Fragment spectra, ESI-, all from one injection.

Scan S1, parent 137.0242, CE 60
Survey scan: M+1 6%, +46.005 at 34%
{74.991/8%  78.959/9%  93.035/100%(C6H5O- (CO2 lost))  99.926/11%  108.022/9%  109.029/5%(C6H5O2- (CO lost))  137.024/96%(precursor)}
Interpretation: The ion is C7H5O3-. Class: Benzene and substituted derivatives. Observed at 2.8 min.

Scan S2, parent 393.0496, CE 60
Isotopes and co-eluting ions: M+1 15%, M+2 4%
{59.014/9%(C2H3O2-)  79.957/11%  93.035/4%(C6H5O-)  107.050/4%(C7H7O-)  119.050/100%(C8H7O-)  135.045/16%(C8H7O2-)  163.040/20%(C9H7O3-)  181.051/10%(C9H9O4-)  199.007/23%(C8H7O4S-)  215.003/8%(C8H7O5S-)  261.007/8%(C9H9O7S-)  313.093/9%(C14H17O8- (SO3 lost))  347.039/5%  393.049/35%(precursor)}
Interpretation: Ion C14H17O11S-, likely [M-H]- of C14H18O11S; structure open. Observed at 2.9 min.

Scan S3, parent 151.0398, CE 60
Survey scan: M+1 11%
{59.014/5%(C2H3O2- (C6H4O lost))  70.930/5%  71.014/6%(C3H3O2- (C5H4O lost))  115.976/6%  122.037/66%(C7H6O2-•)  123.045/100%(C7H7O2- (CO lost))  151.040/76%(precursor)}
Interpretation: The ion is C8H7O3-. Observed at 2.9 min.

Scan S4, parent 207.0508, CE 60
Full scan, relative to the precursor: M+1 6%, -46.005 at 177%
{59.014/86%(C2H3O2-)  71.014/53%(C3H3O2-)  73.029/98%(C3H5O2-)  75.003/58%  78.959/65%  85.029/26%(C4H5O2-)  87.009/23%(C3H3O3-)  87.926/27%  113.024/25%(C5H5O3- (C2H6O4 lost))  118.993/49%  131.035/26%(C5H7O4- (C2H4O3 lost))  161.046/100%(C6H9O5- (CH2O2 lost))  162.983/54%  177.020/34%  178.904/28%  198.779/29%}
Interpretation: The ion is C7H11O7-. Observed at 2.9 min.

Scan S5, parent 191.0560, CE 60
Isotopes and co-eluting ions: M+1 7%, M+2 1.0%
{57.035/2%(C3H5O-)  58.959/2%  59.014/9%(C2H3O2- acetate or sugar cross-ring ion)  67.019/4%(C4H3O-)  69.035/3%(C4H5O-)  71.014/4%(C3H3O2-)  73.030/3%(C3H5O2-)  81.035/4%(C5H5O-)  83.050/3%(C5H7O-)  85.030/53%(C4H5O2-)  87.009/13%(C3H3O3-)  93.035/19%(C6H5O- (CH6O5 lost))  102.949/5%  109.030/5%(C6H5O2- (CH6O4 lost))  111.009/6%  111.045/3%(C6H7O2- (CH4O4 lost))  127.040/6%(C6H7O3- (CH2O2 + H2O lost))  173.045/2%(C7H9O5- (H2O lost))  191.056/100%(precursor)}
Interpretation: Quinic acid, C7H12O6, [M-H]-, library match (level 2). SMILES O=C(O)C1(O)CC(O)C(O)C(O)C1. Belongs to Organic oxygen compounds / Organooxygen compounds. Observed at 2.8 min.

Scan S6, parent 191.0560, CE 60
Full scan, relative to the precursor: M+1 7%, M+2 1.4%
{57.035/2%(C3H5O-)  58.959/2%  59.014/8%(C2H3O2- acetate or sugar cross-ring ion)  67.019/3%(C4H3O-)  69.034/2%(C4H5O-)  71.014/5%(C3H3O2-)  73.030/3%(C3H5O2-)  81.035/3%(C5H5O-)  83.050/3%(C5H7O-)  85.030/48%(C4H5O2-)  87.009/11%(C3H3O3-)  93.035/17%(C6H5O- (CH6O5 lost))  102.949/5%  109.029/5%(C6H5O2- (CH6O4 lost))  111.009/4%  111.045/3%(C6H7O2- (CH4O4 lost))  127.040/6%(C6H7O3- (CH2O2 + H2O lost))  191.056/100%(precursor)}
Interpretation: Level 2: Quinic acid | C7H12O6 | [M-H]- | O=C(O)C1(O)CC(O)C(O)C(O)C1. Compound class: Organic oxygen compounds / Organooxygen compounds. Observed at 2.7 min.

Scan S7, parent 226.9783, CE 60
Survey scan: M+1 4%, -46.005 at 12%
{68.996/100%(CF3-)  78.959/16%  112.986/31%(C2F3O2-)  136.932/5%}
Interpretation: The ion is C4HF6O4-. Class: Carboxylic acids and derivatives. Observed at 2.7 min.

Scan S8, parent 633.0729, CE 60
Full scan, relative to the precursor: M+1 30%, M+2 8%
{78.959/4%  117.034/5%(C8H5O-)  124.016/7%  125.025/8%(C6H5O3-)  133.030/6%(C8H5O2-)  145.030/10%(C9H5O2-)  147.045/4%(C9H7O2-)  173.025/7%  185.025/5%  193.014/4%  200.011/6%  201.020/7%  229.015/11%  257.009/7%  275.020/23%(C13H7O7-)  300.999/100%  421.043/5%}
Interpretation: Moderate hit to Corilagin, O=C(OC1OC2COC(=O)c3cc(O)c(O)c(O)c3-c3c(cc(O)c(O)c3O)C(=O)OC(C2O)C1O)c1cc(O)c(O)c(O)c1; C27H22O18 as [M-H]-. The formula is firmer than the structure. (Phenylpropanoids and polyketides / Tannins). Observed at 2.9 min.

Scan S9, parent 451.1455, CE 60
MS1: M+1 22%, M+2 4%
{87.009/5%(C3H3O3-)  108.022/10%(C6H4O2-•)  109.030/8%(C6H5O2-)  121.030/6%(C7H5O2-)  136.017/23%(C7H4O3-•)  137.024/19%(C7H5O3-)  149.025/10%(C8H5O3-)  151.040/9%(C8H7O3-)  164.011/17%  165.019/57%(C8H5O4-)  177.019/19%(C9H5O4-)  179.035/97%(C9H7O4-)  180.043/34%(C9H8O4-•)  192.042/4%  194.059/15%(C10H10O4-•)  195.066/100%(C10H11O4-)  225.077/23%(C11H13O5-)}
Interpretation: The ion is C18H27O13-. Observed at 2.8 min.

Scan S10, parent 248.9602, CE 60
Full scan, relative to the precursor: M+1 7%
{58.991/4%  60.987/19%  68.996/100%(CF3-)  78.959/34%  111.117/4%  112.986/65%(C2F3O2-)  136.932/5%  154.974/26%(C2F4NaO2- (C2F2O2 lost))  156.907/4%  174.919/17%  176.934/7%  180.922/7%  192.929/42%  214.773/4%  220.923/4%}
Interpretation: The ion is C4F6NaO4-. Another ion of the same compound would help confirm this. Observed at 2.8 min.

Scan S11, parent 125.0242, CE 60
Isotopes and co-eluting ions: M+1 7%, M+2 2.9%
{67.019/2%(C4H3O- (C2H2O2 lost))  69.035/10%(C4H5O- (C2O2 lost))  69.938/2%  78.959/9%  79.019/3%(C5H3O- (CH2O2 lost))  81.035/7%(C5H5O- (CO2 lost))  97.030/10%(C5H5O2- (CO lost))  125.024/100%(precursor)}
Interpretation: The ion is C6H5O3-. Class: Phenols. May be an in-source fragment. Observed at 2.9 min.

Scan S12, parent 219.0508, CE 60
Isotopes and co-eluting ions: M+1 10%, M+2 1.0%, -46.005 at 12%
{67.019/31%(C4H3O-)  71.014/23%(C3H3O2-)  78.959/70%  87.008/20%(C3H3O3-)  93.035/100%(C6H5O-)  98.974/23%  173.046/47%(C7H9O5- (CH2O2 lost))  192.769/19%}
Interpretation: The ion is C8H11O7-. Class: Organooxygen compounds. Observed at 2.8 min.

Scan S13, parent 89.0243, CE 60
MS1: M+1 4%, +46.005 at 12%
{55.081/6%  59.014/61%(C2H3O2- (CH2O lost))  71.014/18%(C3H3O2- (H2O lost))  89.024/100%(precursor)}
Interpretation: The ion is C3H5O3-. May be an in-source fragment. Observed at 3.0 min.

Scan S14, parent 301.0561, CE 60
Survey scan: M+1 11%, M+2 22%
{68.996/7%  69.034/16%(C4H5O-)  78.959/37%  79.019/7%(C5H3O-)  83.014/12%(C4H3O2-)  95.014/11%(C5H3O2-)  96.970/9%  97.030/14%(C5H5O2-)  107.014/9%  123.009/33%  124.016/51%(C6H4O3-•)  125.025/100%(C6H5O3-)  149.996/71%  151.005/5%  168.006/98%(C7H4O5-•)  169.014/9%(C7H5O5-)  186.939/6%  233.859/6%  254.886/6%  283.046/10%(C12H11O8- (H2O lost))  301.056/79%(precursor)}
Interpretation: Ion C12H13O9-, likely [M-H]- of C12H14O9; structure open. Observed at 2.7 min.

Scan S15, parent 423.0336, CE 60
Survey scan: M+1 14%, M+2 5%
{78.011/12%  78.959/12%(O3P-)  81.034/7%(C5H5O-)  83.050/10%(C5H7O-)  93.035/41%(C6H5O-)  96.960/30%  107.014/22%  111.046/8%(C6H7O2-)  123.009/11%  124.017/29%(C6H4O3-•)  125.025/91%(C6H5O3-)  137.024/8%(C7H5O3-)  143.156/7%  167.939/7%  168.007/11%(C7H4O5-•)  169.014/100%(C7H5O5-)  173.046/7%(C7H9O5-)  325.057/57%(C14H13O9- (H3PO4 lost))}
Interpretation: Ion C14H16O13P-, likely [M-H]- of C14H17O13P; structure open. Class: Organooxygen compounds. Observed at 2.7 min.

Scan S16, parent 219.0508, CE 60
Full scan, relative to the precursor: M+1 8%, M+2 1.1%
{59.014/56%(C2H3O2-)  67.019/38%(C4H3O-)  71.014/40%(C3H3O2-)  80.963/25%  93.034/100%(C6H5O-)  117.147/23%  149.006/19%  173.045/42%(C7H9O5- (CH2O2 lost))  197.111/23%}
Interpretation: The ion is C8H11O7-. Observed at 3.0 min.

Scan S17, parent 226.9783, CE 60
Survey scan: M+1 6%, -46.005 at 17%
{68.996/100%(CF3-)  78.959/19%  112.986/32%(C2F3O2-)  136.932/6%}
Interpretation: The ion is C4HF6O4-. Class: Carboxylic acids and derivatives. Observed at 2.8 min.

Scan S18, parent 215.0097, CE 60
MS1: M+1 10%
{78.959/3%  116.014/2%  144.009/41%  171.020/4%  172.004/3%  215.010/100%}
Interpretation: Ion C10H3N2O4-, likely [M-H]- of C10H4N2O4; structure open. Observed at 2.7 min.
Possible structures for C10H4N2O4 [M-H]- (probability): pyrrolo[3,4-f]isoindole-1,3,5,7-tetrone, O=c1[nH]c(=O)c2cc3c(=O)[nH]c(=O)c3cc12 49%; pyrrolo[3,4-e]isoindole-1,3,6,8-tetrone, O=c1[nH]c(=O)c2c1ccc1c(=O)[nH]c(=O)c12 11%; 3,5-diiminofuro[3,4-f][2]benzofuran-1,7-dione, N=c1oc(=O)c2cc3c(=O)oc(=N)c3cc12 4%; other 36%

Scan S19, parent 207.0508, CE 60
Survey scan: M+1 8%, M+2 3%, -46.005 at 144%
{59.014/57%(C2H3O2-)  71.014/59%(C3H3O2-)  73.029/67%(C3H5O2-)  75.003/53%  78.959/65%  85.030/46%(C4H5O2-)  87.009/17%(C3H3O3-)  87.926/26%  118.993/51%  131.036/17%(C5H7O4- (C2H4O3 lost))  161.046/100%(C6H9O5- (CH2O2 lost))  162.909/26%  162.984/56%  178.904/27%}
Interpretation: The ion is C7H11O7-. Observed at 2.8 min.

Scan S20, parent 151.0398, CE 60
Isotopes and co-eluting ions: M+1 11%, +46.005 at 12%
{71.014/5%(C3H3O2- (C5H4O lost))  95.050/8%(C6H7O- (C2O2 lost))  101.024/6%(C4H5O3- (C4H2 lost))  108.022/10%(C6H4O2-•)  110.961/5%  122.037/56%(C7H6O2-•)  122.952/4%  123.045/100%(C7H7O2- (CO lost))  151.040/73%(precursor)}
Interpretation: The ion is C8H7O3-. Observed at 2.7 min.

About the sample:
Acquired on: Thermo Q Exactive Orbitrap
Method: negative mode
Run type: pooled QC
Sample: chromatography: Reversed phase; ACQUITY UPLC BEH C18 (100 x 2.1mm,1.7um); material: Plant
Title: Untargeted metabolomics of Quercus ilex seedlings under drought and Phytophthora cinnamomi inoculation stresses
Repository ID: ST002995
